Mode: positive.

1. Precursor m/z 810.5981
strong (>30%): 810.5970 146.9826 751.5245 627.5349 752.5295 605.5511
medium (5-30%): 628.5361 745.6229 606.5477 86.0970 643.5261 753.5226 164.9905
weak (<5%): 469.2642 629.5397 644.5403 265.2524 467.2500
The ion is C44H86NNaO8P+. Class: Glycerophospholipids. (p = 0.94). Retention 756 s.
Peak assignments: 810.5970 = C44H86NNaO8P+ precursor | 751.5245 = C41H77NaO8P+ loss of C3H9N | 643.5261 = C39H72NaO5+ | 606.5477 = C38H72NO4+ | 265.2524 = C18H33O+ | 146.9826 = C2H5NaO4P+ | 86.0970 = C5H12N+

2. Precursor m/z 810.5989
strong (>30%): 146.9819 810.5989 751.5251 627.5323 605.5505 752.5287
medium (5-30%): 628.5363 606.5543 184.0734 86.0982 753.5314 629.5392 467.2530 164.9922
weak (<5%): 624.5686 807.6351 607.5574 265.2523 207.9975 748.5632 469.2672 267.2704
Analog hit: PC 34:1 | [M+Na]+ | delta +28.0313 | +C2H4. 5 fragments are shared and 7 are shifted. That gives C44H86NO8P ([M+Na]+). Probably C2H4 more (chain two carbons longer, or two methyls); the site is not known. The scaffold is a hypothesis. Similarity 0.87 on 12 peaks. Retention 787 s.
Peak assignments: 810.5989 = C44H86NNaO8P+ precursor | 751.5251 = C41H77NaO8P+ loss of C3H9N | 627.5323 = C39H72NaO4+ | 467.2530 = C23H41NaO6P+ | 265.2523 = C18H33O+ | 146.9819 = C2H5NaO4P+

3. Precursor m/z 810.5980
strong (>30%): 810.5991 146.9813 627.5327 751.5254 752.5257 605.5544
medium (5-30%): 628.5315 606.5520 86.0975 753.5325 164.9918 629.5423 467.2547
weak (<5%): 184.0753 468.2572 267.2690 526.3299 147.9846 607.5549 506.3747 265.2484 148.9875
The ion is C44H86NNaO8P+. Class: Glycerophospholipids. (p = 0.94). Retention 694 s.
Peak assignments: 810.5991 = C44H86NNaO8P+ precursor | 751.5254 = C41H77NaO8P+ loss of C3H9N | 628.5315 = C38H71NNaO4+ | 627.5327 = C39H72NaO4+ | 467.2547 = C23H41NaO6P+ | 184.0753 = C12H10NO+ | 164.9918 = C2H7NaO5P+ | 146.9813 = C2H5NaO4P+ | 86.0975 = C5H12N+

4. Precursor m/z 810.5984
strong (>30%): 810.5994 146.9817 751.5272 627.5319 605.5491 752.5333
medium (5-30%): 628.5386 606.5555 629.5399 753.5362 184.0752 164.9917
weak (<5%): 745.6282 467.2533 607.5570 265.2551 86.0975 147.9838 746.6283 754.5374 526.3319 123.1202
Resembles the [M+Na]+ spectrum of PC 34:1 (m/z 782.5670); the precursor differs by +C2H4. (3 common, 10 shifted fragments) So [M+Na]+ of C44H86NO8P. Probably C2H4 more (chain two carbons longer, or two methyls); the site is not known. The scaffold is a hypothesis. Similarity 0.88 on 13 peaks. Retention 782 s.
Peak assignments: 810.5994 = C44H86NNaO8P+ precursor | 751.5272 = C41H77NaO8P+ loss of C3H9N | 627.5319 = C39H72NaO4+ | 605.5491 = C37H74NaO4+ | 184.0752 = C12H10NO+ | 146.9817 = C2H5NaO4P+

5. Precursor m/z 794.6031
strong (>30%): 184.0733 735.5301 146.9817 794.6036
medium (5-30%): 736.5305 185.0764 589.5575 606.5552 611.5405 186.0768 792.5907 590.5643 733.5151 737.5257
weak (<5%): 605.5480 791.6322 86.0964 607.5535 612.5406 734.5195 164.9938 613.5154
Level 4: C44H86NO7P | [M+Na]+. Retention 787 s.
Peak assignments: 794.6036 = C44H86NNaO7P+ precursor | 735.5301 = C41H77NaO7P+ loss of C3H9N | 605.5480 = C37H74NaO4+ | 589.5575 = C39H73O3+ | 146.9817 = C2H5NaO4P+ | 86.0964 = C5H12N+

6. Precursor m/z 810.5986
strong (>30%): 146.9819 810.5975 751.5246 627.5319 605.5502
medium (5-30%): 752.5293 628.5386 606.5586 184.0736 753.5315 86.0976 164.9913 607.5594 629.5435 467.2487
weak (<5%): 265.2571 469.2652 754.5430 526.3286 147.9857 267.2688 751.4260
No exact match. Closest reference: PC 34:1 ([M+Na]+ 782.5670), shifted by +28.0313 (+C2H4). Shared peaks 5, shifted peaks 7. So [M+Na]+ of C44H86NO8P. Suggests C2H4 more (chain two carbons longer, or two methyls). The formula is firmer than the structure. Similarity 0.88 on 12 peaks. Retention 661 s.
Peak assignments: 810.5975 = C44H86NNaO8P+ precursor | 751.5246 = C41H77NaO8P+ loss of C3H9N | 627.5319 = C39H72NaO4+ | 146.9819 = C2H5NaO4P+ | 86.0976 = C5H12N+

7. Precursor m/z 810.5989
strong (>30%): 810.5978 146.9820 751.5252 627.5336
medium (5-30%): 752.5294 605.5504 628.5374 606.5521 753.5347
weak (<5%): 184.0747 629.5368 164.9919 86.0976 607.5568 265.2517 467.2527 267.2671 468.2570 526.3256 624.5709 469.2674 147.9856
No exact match. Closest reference: PC 34:1 ([M+Na]+ 782.5670), shifted by +28.0313 (+C2H4). 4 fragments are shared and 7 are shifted. Likely C44H86NO8P, observed as [M+Na]+. Reads as C2H4 more (chain two carbons longer, or two methyls). The scaffold is a hypothesis. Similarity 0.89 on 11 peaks. Retention 784 s.
Peak assignments: 751.5252 = C41H77NaO8P+ loss of C3H9N | 467.2527 = C23H41NaO6P+ | 265.2517 = C16H34NaO+ | 146.9820 = C2H5NaO4P+

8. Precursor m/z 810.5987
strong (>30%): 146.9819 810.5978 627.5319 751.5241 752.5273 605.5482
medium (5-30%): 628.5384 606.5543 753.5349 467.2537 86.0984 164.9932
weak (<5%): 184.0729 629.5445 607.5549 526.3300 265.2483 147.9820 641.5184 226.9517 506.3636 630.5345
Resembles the [M+Na]+ spectrum of PC 34:1 (m/z 782.5670); the precursor differs by +C2H4. (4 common, 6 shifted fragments) So [M+Na]+ of C44H86NO8P. Most simply C2H4 more (chain two carbons longer, or two methyls), position undetermined. The scaffold is a hypothesis. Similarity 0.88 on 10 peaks. Retention 725 s.
Peak assignments: 810.5978 = C44H86NNaO8P+ precursor | 751.5241 = C41H77NaO8P+ loss of C3H9N | 627.5319 = C39H72NaO4+ | 605.5482 = C37H74NaO4+ | 467.2537 = C23H41NaO6P+ | 146.9819 = C2H5NaO4P+

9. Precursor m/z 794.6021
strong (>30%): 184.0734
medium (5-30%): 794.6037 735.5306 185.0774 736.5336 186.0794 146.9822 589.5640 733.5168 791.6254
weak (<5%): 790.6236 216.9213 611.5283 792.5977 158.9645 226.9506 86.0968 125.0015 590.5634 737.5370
Not annotated. Retention 653 s.

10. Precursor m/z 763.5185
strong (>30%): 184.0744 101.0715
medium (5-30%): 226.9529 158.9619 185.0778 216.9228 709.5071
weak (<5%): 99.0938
Not annotated. Retention 701 s.

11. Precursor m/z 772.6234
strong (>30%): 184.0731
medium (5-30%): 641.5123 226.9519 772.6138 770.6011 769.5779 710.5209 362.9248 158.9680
[M+H]+ of PC O-36:2, C44H86NO7P (rule-based lipid annotation). Only the total of carbons and double bonds is known. Retention 720 s.
Peak assignments: 184.0731 = C5H15NO4P+

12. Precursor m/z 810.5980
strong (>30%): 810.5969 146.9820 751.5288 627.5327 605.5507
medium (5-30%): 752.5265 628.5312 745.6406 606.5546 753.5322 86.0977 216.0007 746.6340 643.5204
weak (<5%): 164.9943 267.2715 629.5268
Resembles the [M+Na]+ spectrum of PC 34:1 (m/z 782.5670); the precursor differs by +C2H4. (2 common, 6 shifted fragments) Ion C44H86NNaO8P+, neutral C44H86NO8P. Most simply C2H4 more (chain two carbons longer, or two methyls), position undetermined. Treat the relationship as a lead only. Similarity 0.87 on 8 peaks. Retention 757 s.
Peak assignments: 810.5969 = C44H86NNaO8P+ precursor | 751.5288 = C41H77NaO8P+ loss of C3H9N | 628.5312 = C38H71NNaO4+ | 627.5327 = C39H72NaO4+ | 146.9820 = C2H5NaO4P+

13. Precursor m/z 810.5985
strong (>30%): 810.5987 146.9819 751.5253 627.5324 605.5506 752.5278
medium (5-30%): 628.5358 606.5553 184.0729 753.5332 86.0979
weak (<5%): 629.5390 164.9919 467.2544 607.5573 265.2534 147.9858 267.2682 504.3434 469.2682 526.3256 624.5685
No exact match. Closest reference: PC 34:1 ([M+Na]+ 782.5670), shifted by +28.0313 (+C2H4). (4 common, 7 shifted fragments) Likely C44H86NO8P, observed as [M+Na]+. Reads as C2H4 more (chain two carbons longer, or two methyls). Treat the relationship as a lead only. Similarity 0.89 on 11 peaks. Retention 785 s.
Peak assignments: 810.5987 = C44H86NNaO8P+ precursor | 751.5253 = C41H77NaO8P+ loss of C3H9N | 627.5324 = C39H72NaO4+ | 469.2682 = C23H43NaO6P+ | 467.2544 = C23H41NaO6P+ | 265.2534 = C18H33O+ | 146.9819 = C2H5NaO4P+

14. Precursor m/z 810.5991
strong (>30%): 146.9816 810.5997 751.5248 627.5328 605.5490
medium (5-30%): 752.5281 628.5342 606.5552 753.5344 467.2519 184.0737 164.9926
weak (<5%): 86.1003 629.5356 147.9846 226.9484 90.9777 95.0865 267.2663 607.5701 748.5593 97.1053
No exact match. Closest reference: PC 34:1 ([M+Na]+ 782.5670), shifted by +28.0313 (+C2H4). 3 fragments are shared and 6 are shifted. Formula C44H86NO8P, [M+Na]+. Suggests C2H4 more (chain two carbons longer, or two methyls). The scaffold is a hypothesis. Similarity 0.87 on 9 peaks. Retention 726 s.
Peak assignments: 810.5997 = C44H86NNaO8P+ precursor | 751.5248 = C41H77NaO8P+ loss of C3H9N | 627.5328 = C39H72NaO4+ | 605.5490 = C37H74NaO4+ | 146.9816 = C2H5NaO4P+

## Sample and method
Source given for the study: food metagenome
MS platform: maXis
Material: food and beverage
Extract: ethanol
Method: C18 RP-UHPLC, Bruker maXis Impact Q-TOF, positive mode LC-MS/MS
Data set: Global Foodomics dataset 3500
Repository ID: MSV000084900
